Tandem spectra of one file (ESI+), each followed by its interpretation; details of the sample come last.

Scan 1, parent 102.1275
58.0650 999 C3H8N+
102.1275 632 precursor
74.0964 578 C4H12N+
59.0724 467
60.0804 246 C3H10N+
72.0806 70 C4H10N+
Call: C6H16N+; most likely C6H15N as [M+H]+. No structure assigned. (p = 0.98). RT = 7.5 min.
Chance of each structure for C6H15N [M+H]+: Triethylamine, CCN(CC)CC: 0.28 | hexylamine, CCCCCCN: 0.05 | something else: 0.67

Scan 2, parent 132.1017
73.0296 999 C3H5O2+
132.1028 925 precursor
60.0814 320 C3H10N+
103.9562 149
62.9286 134
105.9542 94
64.9272 72
59.0765 59
89.0618 55
75.0323 47
108.1427 34
105.0363 33
73.0908 33
104.1065 32
74.0313 29
58.0648 28
Call: Composition C6H14NO2+; not identified further. Likely class: Organonitrogen compounds. (p = 0.92). RT = 7.5 min.
Chance of each structure for C6H14NO2 [M]+: 2-formyloxyethyl(trimethyl)azanium, C[N+](C)(C)CCOC=O: 0.48 | something else: 0.52

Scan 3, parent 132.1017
73.0285 999 C3H5O2+
60.0809 468 C3H10N+
58.0656 295 C3H8N+
62.9291 206
132.1011 144 precursor
64.9275 102
74.0317 94
59.0709 80
78.0317 49
130.0701 48
106.0742 37
104.1035 35
120.0989 30
104.9564 28
105.1088 21
Call: Composition C6H14NO2+; not identified further. Likely class: Organonitrogen compounds. (p = 0.92). RT = 7.5 min.
Chance of each structure for C6H14NO2 [M]+: 2-formyloxyethyl(trimethyl)azanium, C[N+](C)(C)CCOC=O: 0.48 | something else: 0.52

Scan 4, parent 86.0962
86.0963 999 precursor
58.0650 275 C3H8N+
59.9909 36
60.0550 28
72.0479 25
80.0945 23
59.0704 20
71.0734 18
59.0474 15
69.0683 15 C5H9+
Call: C5H12N+; most likely C5H11N as [M+H]+. No structure assigned. (p = 0.92). RT = 7.5 min.
Chance of each structure for C5H11N [M+H]+: 2-ethyl-3-methylaziridine, CCC1NC1C: 0.19 | 2-ethyl-2-methylaziridine, CCC1(C)CN1: 0.07 | 2-ethyl-1-methylaziridine, CCC1CN1C: 0.06 | something else: 0.68

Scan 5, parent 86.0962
86.0965 999 precursor
58.0655 562 C3H8N+
70.0660 475 C4H8N+
71.0590 386
69.0714 277 C5H9+
56.0486 276 C3H6N+
71.0739 259
73.0014 79
Call: C5H12N+; most likely C5H11N as [M+H]+. No structure assigned. (p = 0.96). RT = 7.5 min.
Chance of each structure for C5H11N [M+H]+: 2-ethyl-3-methylaziridine, CCC1NC1C: 0.27 | Piperidine, C1CCNCC1: 0.18 | 1-methylpyrrolidine, CN1CCCC1: 0.13 | something else: 0.42

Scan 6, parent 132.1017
132.1013 999 precursor
73.0292 597 C3H5O2+
60.0807 324 C3H10N+
74.0310 152
103.9548 149
62.9291 98
58.0666 78 C3H8N+
64.9268 64
105.9569 19
61.0801 16
90.9343 16
104.1075 11
104.0413 9
94.9009 9
Call: Composition C6H14NO2+; not identified further. Likely class: Organonitrogen compounds. (p = 0.92). RT = 7.5 min.
Chance of each structure for C6H14NO2 [M]+: 2-formyloxyethyl(trimethyl)azanium, C[N+](C)(C)CCOC=O: 0.48 | something else: 0.52

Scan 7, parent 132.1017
73.0282 999 C3H5O2+
60.0815 422 C3H10N+
132.1019 315 precursor
58.0654 277 C3H8N+
62.9295 184
64.9265 172
59.0730 158
104.1048 124
105.9560 52
86.0941 51
93.0690 44
89.0563 38
103.9590 20
74.0310 16
64.0208 15
105.1065 12
Call: Composition C6H14NO2+; not identified further. Likely class: Organonitrogen compounds. (p = 0.92). RT = 7.5 min.
Chance of each structure for C6H14NO2 [M]+: 2-formyloxyethyl(trimethyl)azanium, C[N+](C)(C)CCOC=O: 0.48 | something else: 0.52

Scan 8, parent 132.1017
58.0656 999 C3H8N+
62.9290 316
64.9269 245
60.0795 202 C3H10N+
77.0383 61
65.9890 57
73.0290 46 C3H5O2+
67.0427 33
59.0701 32
58.9745 27
Call: Composition C6H14NO2+; not identified further. (p = 1.00). RT = 7.5 min.
Chance of each structure: Beta-alanine betaine, C[N+](C)(C)CCC(=O)[O-] as [M]+: 0.26 | Alanine betaine, CC(C(=O)[O-])[N+](C)(C)C as [M+H]+: 0.06 | (3-hydroxy-2-oxopropyl)-trimethylazanium, C[N+](C)(C)CC(=O)CO as [M]+: 0.06 | (2-methoxy-2-oxoethyl)-trimethylazanium, COC(=O)C[N+](C)(C)C as [M]+: 0.04 | something else: 0.58

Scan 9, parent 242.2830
242.2841 999 precursor
71.0868 155 C5H11+
57.0693 115 C4H9+
85.1028 92
Call: Composition C16H36N+; not identified further. Likely class: Organonitrogen compounds. (p = 1.00). RT = 7.6 min

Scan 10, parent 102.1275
102.1276 999 precursor
58.0660 119 C3H8N+
59.0731 85
74.0958 63 C4H12N+
72.0826 47
75.0990 12
Call: C6H16N+; most likely C6H15N as [M+H]+. No structure assigned. Likely class: Organonitrogen compounds. (p = 0.99). RT = 7.6 min.
Chance of each structure for C6H15N [M+H]+: hexylamine, CCCCCCN: 0.41 | Triethylamine, CCN(CC)CC: 0.19 | 2,2-dimethylpropyl(methanidyl)azanium, [CH2-][NH2+]CC(C)(C)C: 0.04 | something else: 0.36

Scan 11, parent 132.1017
132.1019 999 precursor
73.0283 660 C3H5O2+
60.0800 379 C3H10N+
103.9556 120
105.9538 102
61.0835 66
74.0311 43
57.9950 41
62.9283 39
58.0650 36 C3H8N+
104.9556 27
64.9274 12
Call: Composition C6H14NO2+; not identified further. Likely class: Organonitrogen compounds. (p = 0.92). RT = 7.6 min.
Chance of each structure for C6H14NO2 [M]+: 2-formyloxyethyl(trimethyl)azanium, C[N+](C)(C)CCOC=O: 0.48 | something else: 0.52

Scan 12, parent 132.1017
73.0285 999 C3H5O2+
62.9278 246
60.0815 233 C3H10N+
58.0644 208 C3H8N+
132.1022 157 precursor
64.9272 148
59.0732 104
61.0842 56
103.0518 55
103.9606 21
104.1078 20
Call: Composition C6H14NO2+; not identified further. Likely class: Organonitrogen compounds. (p = 0.92). RT = 7.6 min.
Chance of each structure for C6H14NO2 [M]+: 2-formyloxyethyl(trimethyl)azanium, C[N+](C)(C)CCOC=O: 0.48 | something else: 0.52

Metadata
Instrument: 6545 Quadrupole Time-of-Flight (Agilent)
Preparation in this study: Fungi grown on solid agar plates, extracted with EtOAc, analysed by LC-MS on an Agilent 6545 Q-TOF in positive mode.
Run details: medium: YES agar; run type: medium control
Dataset: CMB-F115 Scopulariopsis Lipodepsipeptides
Accession: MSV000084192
